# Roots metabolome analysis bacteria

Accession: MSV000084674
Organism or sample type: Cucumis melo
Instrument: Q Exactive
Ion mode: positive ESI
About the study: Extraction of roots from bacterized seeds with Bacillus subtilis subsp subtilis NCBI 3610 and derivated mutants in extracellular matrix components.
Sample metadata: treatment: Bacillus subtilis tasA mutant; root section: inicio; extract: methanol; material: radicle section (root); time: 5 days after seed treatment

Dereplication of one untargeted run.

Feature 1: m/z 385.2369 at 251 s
83.0491 42 C5H7O+
91.9142 50
95.0854 44 C7H11+
107.0853 128 C8H11+
121.1008 46 C9H13+
123.0802 137 C8H11O+
133.1008 58 C10H13+
135.0807 77 C9H11O+
137.0961 77 C9H13O+
145.1014 59 C11H13+
147.1166 136 C11H15+
157.1011 60 C12H13+
159.1168 70 C12H15+
161.1329 48 C12H17+
171.1173 143 C13H15+
175.1117 113 C12H15O+
189.1270 269 C13H17O+
209.1327 136 C16H17+
223.1484 216 C17H19+
225.1638 256 C17H21+
247.1490 50
249.1629 67 C19H21+
263.1780 70 C20H23+
265.1575 69 C19H21O+
265.1958 73 C20H25+
267.1745 75 C19H23O+
283.2043 254 C20H27O+
289.1937 47 C22H25+ (C2H8O4 lost)
291.1740 60 C21H23O+ (C3H10O3 lost)
307.2051 279 C22H27O+ (C2H6O3 lost)
325.2154 999 C22H29O2+ (C2H4O2 lost)
341.2094 293 C22H29O3+ (C2H4O lost)
343.2262 544 C22H31O3+ (C2H2O lost)
349.2167 121 C24H29O2+ (2 H2O lost)
367.2267 378 C24H31O3+ (H2O lost)
385.2367 358 C24H33O4+ (precursor)
The ion is C24H33O4+. Likely class: Steroids and steroid derivatives. Possibly formed in the source. (p = 1.00)

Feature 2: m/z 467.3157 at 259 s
83.0492 999 C5H7O+
109.1010 266 C8H13+
114.9779 47
133.1015 75 C10H13+
135.1161 58 C10H15+
143.8177 50
145.1013 66 C11H13+
147.1168 256 C11H15+
151.1117 89 C10H15O+
159.1161 65 C12H15+
174.8231 53
175.1116 73 C12H15O+
189.1273 199 C13H17O+
194.2025 55
217.1592 117 C15H21O+
349.2518 76 C25H33O+
467.3125 211 C30H43O4+ (precursor)
The ion is C30H43O4+. (p = 1.00)

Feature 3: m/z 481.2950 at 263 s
95.0491 736 C6H7O+
97.0647 330 C6H9O+
105.0697 129 C8H9+
107.0853 99 C8H11+
119.0853 96 C9H11+
121.1010 71 C9H13+
123.0803 105 C8H11O+
123.1476 56
133.1009 61 C10H13+
139.0751 75 C8H11O2+
145.1012 224 C11H13+
147.1166 326 C11H15+
148.9922 58
149.0957 62 C10H13O+
151.1116 58 C10H15O+
159.1165 113 C12H15+
161.0957 88 C11H13O+
161.1330 89 C12H17+
163.1118 60 C11H15O+
175.1113 77 C12H15O+
187.1116 106 C13H15O+
189.1272 235 C13H17O+
209.1323 68 C16H17+
241.1587 94 C17H21O+
421.8178 64
463.2829 230 C30H39O4+ (H2O lost)
481.2944 999 C30H41O5+ (precursor)
The ion is C30H41O5+. Likely class: Steroids and steroid derivatives. (p = 1.00)
